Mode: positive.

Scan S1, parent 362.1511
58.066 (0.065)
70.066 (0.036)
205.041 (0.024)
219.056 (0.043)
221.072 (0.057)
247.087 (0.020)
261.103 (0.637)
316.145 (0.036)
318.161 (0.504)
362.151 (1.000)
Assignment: Neutral formula C18H20FN3O4 ([M+H]+); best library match Levofloxacin, SMILES CC1COc2c(N3CCN(C)CC3)c(F)cc3c(=O)c(C(=O)O)cn1c23. Class: Organoheterocyclic compounds / Quinolines and derivatives. Retention time: 308 s.

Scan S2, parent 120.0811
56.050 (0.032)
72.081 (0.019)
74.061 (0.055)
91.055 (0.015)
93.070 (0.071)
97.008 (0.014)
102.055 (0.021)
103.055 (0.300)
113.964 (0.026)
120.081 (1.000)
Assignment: The ion is C8H10N+. Retention time: 308 s.

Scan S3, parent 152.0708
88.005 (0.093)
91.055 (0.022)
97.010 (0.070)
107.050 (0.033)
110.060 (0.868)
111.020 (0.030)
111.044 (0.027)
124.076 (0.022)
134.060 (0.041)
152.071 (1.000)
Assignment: Formula C8H9NO2, ion [M+H]+. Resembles Acetaminophen (c1cc(O)ccc1NC(C)=O) but not peak for peak; possibly an isomer. Alternative with the same formula: 2-Acetamidophenol (CC(=O)Nc1ccccc1O). Compound class: Benzenoids > Phenols. Retention time: 308 s.

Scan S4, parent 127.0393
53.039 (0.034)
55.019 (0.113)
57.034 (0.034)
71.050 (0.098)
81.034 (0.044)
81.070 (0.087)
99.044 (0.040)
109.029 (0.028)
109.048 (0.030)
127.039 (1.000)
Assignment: The ion is C6H7O3+. May be an in-source fragment. Retention time: 309 s.

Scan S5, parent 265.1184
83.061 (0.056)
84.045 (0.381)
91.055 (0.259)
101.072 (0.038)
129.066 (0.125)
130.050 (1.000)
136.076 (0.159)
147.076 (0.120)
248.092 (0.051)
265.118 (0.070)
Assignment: Neutral formula C13H16N2O4 ([M+H]+); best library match Phenylacetylglutamine, SMILES NC(=O)CCC(NC(=O)Cc1ccccc1)C(=O)O. Compound class: Organic acids and derivatives / Carboxylic acids and derivatives. Retention time: 309 s.

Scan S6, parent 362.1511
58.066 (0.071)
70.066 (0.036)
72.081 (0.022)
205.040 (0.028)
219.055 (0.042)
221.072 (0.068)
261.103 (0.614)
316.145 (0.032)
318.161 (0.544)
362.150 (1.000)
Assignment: Putatively Levofloxacin (C18H20FN3O4, [M+H]+): CC1COc2c(N3CCN(C)CC3)c(F)cc3c(=O)c(C(=O)O)cn1c23. Compound class: Quinolines and derivatives. Retention time: 313 s.

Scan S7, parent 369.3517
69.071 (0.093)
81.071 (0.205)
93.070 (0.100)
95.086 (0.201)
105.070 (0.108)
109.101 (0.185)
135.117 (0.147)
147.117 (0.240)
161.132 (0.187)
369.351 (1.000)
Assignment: The ion is C27H45+. Class: Steroids and steroid derivatives. Retention time: 314 s.
Structure candidates, most likely first: Cholestan-3-One, CC(C)CCCC(C)C1CCC2C3CCC4CC(=O)CCC4(C)C3CCC12C as [M+H-H2O]+, p=18%; 5-beta-cholestan-3-beta,6-beta-diol, CC(C)CCCC(C)C1CCC2C3CC(O)C4CC(O)CCC4(C)C3CCC12C as [M+H-2H2O]+, p=7%; 5beta-cholestane-3alpha,7alpha-diol, CC(C)CCCC(C)C1CCC2C3C(O)CC4CC(O)CCC4(C)C3CCC12C as [M+H-2H2O]+, p=6%; 5alpha-Hydroxycholesterol, CC(C)CCCC(C)C1CCC2C3CCC4(O)CC(O)CCC4(C)C3CCC12C as [M+H-2H2O]+, p=6%; CC(C)CCCC(C)C1CCC2C3CCC4CC(O)CC(O)C4(C)C3CCC12C as [M+H-2H2O]+, p=5%; other, p=58%

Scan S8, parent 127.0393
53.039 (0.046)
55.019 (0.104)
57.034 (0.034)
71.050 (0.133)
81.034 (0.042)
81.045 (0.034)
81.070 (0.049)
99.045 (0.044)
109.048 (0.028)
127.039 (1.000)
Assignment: The ion is C6H7O3+. Class: Pyrans. Retention time: 315 s.

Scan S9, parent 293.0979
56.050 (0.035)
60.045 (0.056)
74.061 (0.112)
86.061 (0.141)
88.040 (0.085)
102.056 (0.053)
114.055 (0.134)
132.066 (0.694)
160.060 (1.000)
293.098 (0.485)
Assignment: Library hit: EDTA; C10H16N2O8; [M+H]+; O=C(O)CN(CCN(CC(=O)O)CC(=O)O)CC(=O)O. Compound class: Organic acids and derivatives / Carboxylic acids and derivatives. Retention time: 315 s.

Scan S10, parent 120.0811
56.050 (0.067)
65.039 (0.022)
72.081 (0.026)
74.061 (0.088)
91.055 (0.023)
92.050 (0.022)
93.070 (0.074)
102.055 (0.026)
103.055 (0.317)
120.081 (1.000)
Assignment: The ion is C8H10N+. Retention time: 317 s.

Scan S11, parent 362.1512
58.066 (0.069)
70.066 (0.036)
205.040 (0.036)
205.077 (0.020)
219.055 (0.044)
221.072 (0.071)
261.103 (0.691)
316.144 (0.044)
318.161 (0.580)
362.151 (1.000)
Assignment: Level 2: Levofloxacin | C18H20FN3O4 | [M+H]+ | CC1COc2c(N3CCN(C)CC3)c(F)cc3c(=O)c(C(=O)O)cn1c23. Belongs to Organoheterocyclic compounds > Quinolines and derivatives. Retention time: 320 s.

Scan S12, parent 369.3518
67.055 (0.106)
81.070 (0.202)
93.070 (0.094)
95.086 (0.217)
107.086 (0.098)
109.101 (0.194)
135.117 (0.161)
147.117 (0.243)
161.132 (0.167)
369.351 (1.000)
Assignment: The ion is C27H45+. Class: Steroids and steroid derivatives. Retention time: 320 s.

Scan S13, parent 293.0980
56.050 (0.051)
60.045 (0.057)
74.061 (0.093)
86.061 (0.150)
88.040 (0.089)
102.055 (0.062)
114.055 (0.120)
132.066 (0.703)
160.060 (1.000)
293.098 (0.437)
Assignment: [M+H]+, C10H16N2O8, O=C(O)CN(CCN(CC(=O)O)CC(=O)O)CC(=O)O, EDTA [level 2] Stereochemistry is not determined. (Organic acids and derivatives / Carboxylic acids and derivatives). Retention time: 322 s.

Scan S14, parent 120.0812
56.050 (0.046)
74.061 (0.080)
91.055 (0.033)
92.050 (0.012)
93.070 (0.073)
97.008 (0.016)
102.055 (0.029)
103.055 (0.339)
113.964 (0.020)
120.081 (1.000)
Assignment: The ion is C8H10N+. May be an in-source fragment. Retention time: 327 s.

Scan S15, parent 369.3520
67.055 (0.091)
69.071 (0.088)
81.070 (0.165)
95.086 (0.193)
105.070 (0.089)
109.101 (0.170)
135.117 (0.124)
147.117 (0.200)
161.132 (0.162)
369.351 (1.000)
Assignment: The ion is C27H45+. Class: Steroids and steroid derivatives. Retention time: 327 s.
Structure candidates, most likely first: Cholestan-3-One, CC(C)CCCC(C)C1CCC2C3CCC4CC(=O)CCC4(C)C3CCC12C as [M+H-H2O]+, p=18%; 5-beta-cholestan-3-beta,6-beta-diol, CC(C)CCCC(C)C1CCC2C3CC(O)C4CC(O)CCC4(C)C3CCC12C as [M+H-2H2O]+, p=7%; 5beta-cholestane-3alpha,7alpha-diol, CC(C)CCCC(C)C1CCC2C3C(O)CC4CC(O)CCC4(C)C3CCC12C as [M+H-2H2O]+, p=6%; 5alpha-Hydroxycholesterol, CC(C)CCCC(C)C1CCC2C3CCC4(O)CC(O)CCC4(C)C3CCC12C as [M+H-2H2O]+, p=6%; CC(C)CCCC(C)C1CCC2C3CCC4CC(O)CC(O)C4(C)C3CCC12C as [M+H-2H2O]+, p=5%; other, p=58%

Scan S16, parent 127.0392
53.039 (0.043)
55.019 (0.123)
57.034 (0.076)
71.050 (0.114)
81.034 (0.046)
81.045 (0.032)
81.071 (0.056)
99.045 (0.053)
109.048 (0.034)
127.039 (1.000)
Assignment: The ion is C6H7O3+. Retention time: 337 s.

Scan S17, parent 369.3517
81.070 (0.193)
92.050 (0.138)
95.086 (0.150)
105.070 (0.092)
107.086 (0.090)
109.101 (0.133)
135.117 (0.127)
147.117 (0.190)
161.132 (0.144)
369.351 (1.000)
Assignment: The ion is C27H45+. Class: Steroids and steroid derivatives. Retention time: 338 s.
Structure candidates, most likely first: Cholestan-3-One, CC(C)CCCC(C)C1CCC2C3CCC4CC(=O)CCC4(C)C3CCC12C as [M+H-H2O]+, p=18%; 5-beta-cholestan-3-beta,6-beta-diol, CC(C)CCCC(C)C1CCC2C3CC(O)C4CC(O)CCC4(C)C3CCC12C as [M+H-2H2O]+, p=7%; 5beta-cholestane-3alpha,7alpha-diol, CC(C)CCCC(C)C1CCC2C3C(O)CC4CC(O)CCC4(C)C3CCC12C as [M+H-2H2O]+, p=6%; 5alpha-Hydroxycholesterol, CC(C)CCCC(C)C1CCC2C3CCC4(O)CC(O)CCC4(C)C3CCC12C as [M+H-2H2O]+, p=6%; CC(C)CCCC(C)C1CCC2C3CCC4CC(O)CC(O)C4(C)C3CCC12C as [M+H-2H2O]+, p=5%; other, p=58%

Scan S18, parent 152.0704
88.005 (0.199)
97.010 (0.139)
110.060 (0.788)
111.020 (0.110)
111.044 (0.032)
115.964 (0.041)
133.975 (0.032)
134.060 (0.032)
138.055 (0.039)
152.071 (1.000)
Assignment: Acetaminophen, CC(=O)Nc1ccc(O)cc1; C8H9NO2, [M+H]+. No standard was run. Retention time: 339 s.
Structure candidates for C8H9NO2 [M+H]+, most likely first: Acetaminophen, CC(=O)Nc1ccc(O)cc1, p=95%; other, p=5%

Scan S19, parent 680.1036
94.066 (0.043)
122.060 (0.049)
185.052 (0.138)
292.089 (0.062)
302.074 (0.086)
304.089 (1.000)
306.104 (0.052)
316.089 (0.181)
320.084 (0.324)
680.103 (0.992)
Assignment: No annotation. Retention time: 340 s.

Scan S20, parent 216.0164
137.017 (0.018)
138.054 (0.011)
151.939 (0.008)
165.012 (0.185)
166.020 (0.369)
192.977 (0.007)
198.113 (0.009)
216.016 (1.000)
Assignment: No confident match or formula. Retention time: 340 s.

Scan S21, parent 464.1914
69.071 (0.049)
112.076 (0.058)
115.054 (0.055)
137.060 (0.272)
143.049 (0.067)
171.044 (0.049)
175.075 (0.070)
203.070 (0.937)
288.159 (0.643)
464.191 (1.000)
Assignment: The ion is C23H30NO9+. Class: Organooxygen compounds. Retention time: 341 s.

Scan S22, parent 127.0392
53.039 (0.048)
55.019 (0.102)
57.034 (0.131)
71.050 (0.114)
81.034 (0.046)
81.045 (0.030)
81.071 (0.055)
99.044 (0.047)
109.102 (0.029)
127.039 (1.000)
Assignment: The ion is C6H7O3+. Retention time: 344 s.

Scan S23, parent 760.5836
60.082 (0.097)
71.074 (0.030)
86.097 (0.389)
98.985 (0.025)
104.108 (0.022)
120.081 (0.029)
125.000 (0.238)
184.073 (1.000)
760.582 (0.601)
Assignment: [M+H]+ of PC 34:1, C42H82NO8P (rule-based lipid annotation). Sum composition; the individual chains are not resolved. Retention time: 345 s.

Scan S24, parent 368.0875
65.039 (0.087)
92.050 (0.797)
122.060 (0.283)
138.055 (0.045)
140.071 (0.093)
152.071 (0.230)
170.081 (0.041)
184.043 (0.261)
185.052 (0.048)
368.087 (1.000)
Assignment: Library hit: Pantoprazole sulfide; C16H15F2N3O3S; [M+H]+; c1(OC)c(OC)ccnc1CSc1nc2cc(OC(F)F)ccc2[nH]1. Retention time: 346 s.

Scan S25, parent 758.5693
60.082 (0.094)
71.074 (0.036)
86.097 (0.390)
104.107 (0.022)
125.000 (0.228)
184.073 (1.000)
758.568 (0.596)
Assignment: phosphatidylcholine; PC 34:2; C42H80NO8P; [M+H]+. Sum composition; the individual chains are not resolved. Retention time: 347 s.

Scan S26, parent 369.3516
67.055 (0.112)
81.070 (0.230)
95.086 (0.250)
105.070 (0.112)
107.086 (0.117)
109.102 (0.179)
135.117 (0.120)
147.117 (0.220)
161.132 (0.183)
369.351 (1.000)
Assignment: The ion is C27H45+. Class: Steroids and steroid derivatives. Retention time: 350 s.
Structure candidates, most likely first: Cholestan-3-One, CC(C)CCCC(C)C1CCC2C3CCC4CC(=O)CCC4(C)C3CCC12C as [M+H-H2O]+, p=18%; 5-beta-cholestan-3-beta,6-beta-diol, CC(C)CCCC(C)C1CCC2C3CC(O)C4CC(O)CCC4(C)C3CCC12C as [M+H-2H2O]+, p=7%; 5beta-cholestane-3alpha,7alpha-diol, CC(C)CCCC(C)C1CCC2C3C(O)CC4CC(O)CCC4(C)C3CCC12C as [M+H-2H2O]+, p=6%; 5alpha-Hydroxycholesterol, CC(C)CCCC(C)C1CCC2C3CCC4(O)CC(O)CCC4(C)C3CCC12C as [M+H-2H2O]+, p=6%; CC(C)CCCC(C)C1CCC2C3CCC4CC(O)CC(O)C4(C)C3CCC12C as [M+H-2H2O]+, p=5%; other, p=58%

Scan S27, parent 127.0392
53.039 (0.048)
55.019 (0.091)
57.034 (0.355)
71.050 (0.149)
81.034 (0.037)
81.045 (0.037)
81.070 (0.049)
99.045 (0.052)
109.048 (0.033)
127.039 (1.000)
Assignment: The ion is C6H7O3+. Retention time: 350 s.

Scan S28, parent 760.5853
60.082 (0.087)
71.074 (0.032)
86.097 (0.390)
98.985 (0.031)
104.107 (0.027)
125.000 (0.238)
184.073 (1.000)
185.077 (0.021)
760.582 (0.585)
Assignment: phosphatidylcholine; PC 34:1; C42H82NO8P; [M+H]+. Only the total of carbons and double bonds is known. Retention time: 350 s.

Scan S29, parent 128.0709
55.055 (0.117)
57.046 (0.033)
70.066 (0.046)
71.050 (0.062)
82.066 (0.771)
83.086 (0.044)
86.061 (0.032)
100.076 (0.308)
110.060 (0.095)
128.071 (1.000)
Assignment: The ion is C6H10NO2+. Class: Carboxylic acids and derivatives. Retention time: 351 s.

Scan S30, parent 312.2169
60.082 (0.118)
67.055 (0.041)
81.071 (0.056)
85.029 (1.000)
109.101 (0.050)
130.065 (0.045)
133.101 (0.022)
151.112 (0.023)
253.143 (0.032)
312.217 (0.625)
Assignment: [M+H]+ of CAR 10:2, C17H29NO4 (rule-based lipid annotation). Retention time: 353 s.

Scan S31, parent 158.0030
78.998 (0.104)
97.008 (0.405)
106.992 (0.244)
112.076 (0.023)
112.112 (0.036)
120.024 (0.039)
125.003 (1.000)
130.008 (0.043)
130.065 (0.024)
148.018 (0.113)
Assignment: No annotation. Retention time: 354 s.

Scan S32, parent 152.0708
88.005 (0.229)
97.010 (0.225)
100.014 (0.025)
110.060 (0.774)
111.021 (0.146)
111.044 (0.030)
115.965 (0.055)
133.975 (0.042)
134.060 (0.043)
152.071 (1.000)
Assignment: Acetaminophen, CC(=O)Nc1ccc(O)cc1; C8H9NO2, [M+H]+. No standard was run. Retention time: 355 s.
Structure candidates for C8H9NO2 [M+H]+, most likely first: Acetaminophen, CC(=O)Nc1ccc(O)cc1, p=96%; other, p=4%

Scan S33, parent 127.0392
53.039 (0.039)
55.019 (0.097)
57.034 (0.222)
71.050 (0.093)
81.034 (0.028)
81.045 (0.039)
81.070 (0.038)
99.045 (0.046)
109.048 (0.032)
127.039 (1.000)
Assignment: The ion is C6H7O3+. Retention time: 356 s.

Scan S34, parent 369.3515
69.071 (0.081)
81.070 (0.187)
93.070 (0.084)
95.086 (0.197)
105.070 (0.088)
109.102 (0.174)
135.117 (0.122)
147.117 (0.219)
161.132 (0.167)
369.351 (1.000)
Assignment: The ion is C27H45+. Class: Steroids and steroid derivatives. Retention time: 356 s.
Structure candidates, most likely first: Cholestan-3-One, CC(C)CCCC(C)C1CCC2C3CCC4CC(=O)CCC4(C)C3CCC12C as [M+H-H2O]+, p=18%; 5-beta-cholestan-3-beta,6-beta-diol, CC(C)CCCC(C)C1CCC2C3CC(O)C4CC(O)CCC4(C)C3CCC12C as [M+H-2H2O]+, p=7%; 5beta-cholestane-3alpha,7alpha-diol, CC(C)CCCC(C)C1CCC2C3C(O)CC4CC(O)CCC4(C)C3CCC12C as [M+H-2H2O]+, p=6%; 5alpha-Hydroxycholesterol, CC(C)CCCC(C)C1CCC2C3CCC4(O)CC(O)CCC4(C)C3CCC12C as [M+H-2H2O]+, p=6%; CC(C)CCCC(C)C1CCC2C3CCC4CC(O)CC(O)C4(C)C3CCC12C as [M+H-2H2O]+, p=5%; other, p=58%

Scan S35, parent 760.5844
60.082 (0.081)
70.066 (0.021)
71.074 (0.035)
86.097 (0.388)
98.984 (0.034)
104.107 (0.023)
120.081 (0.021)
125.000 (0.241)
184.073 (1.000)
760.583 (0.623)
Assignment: Fragments are those of a phosphatidylcholine. Mass fits PC 34:1, C42H82NO8P, as [M+H]+. Retention time: 357 s.

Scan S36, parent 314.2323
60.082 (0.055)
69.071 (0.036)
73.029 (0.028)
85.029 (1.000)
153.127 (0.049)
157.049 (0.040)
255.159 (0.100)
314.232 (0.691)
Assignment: Lipid: CAR 10:1 (C17H31NO4, [M+H]+). Retention time: 358 s.

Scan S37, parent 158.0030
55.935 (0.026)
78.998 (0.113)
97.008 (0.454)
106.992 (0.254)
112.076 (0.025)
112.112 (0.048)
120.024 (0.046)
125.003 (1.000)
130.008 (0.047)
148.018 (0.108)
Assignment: Not annotated. Retention time: 360 s.

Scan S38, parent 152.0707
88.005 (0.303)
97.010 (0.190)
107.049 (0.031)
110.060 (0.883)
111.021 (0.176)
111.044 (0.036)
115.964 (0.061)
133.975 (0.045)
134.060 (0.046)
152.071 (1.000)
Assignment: Acetaminophen, CC(=O)Nc1ccc(O)cc1; C8H9NO2, [M+H]+. No standard was run. Retention time: 361 s.
Structure candidates for C8H9NO2 [M+H]+, most likely first: Acetaminophen, CC(=O)Nc1ccc(O)cc1, p=96%; other, p=4%

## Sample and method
Organism or sample type: Homo sapiens
Study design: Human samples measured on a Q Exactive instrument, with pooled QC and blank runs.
Method: Q Exactive
Data set: data grenoble-08-06-2020-blabla
MassIVE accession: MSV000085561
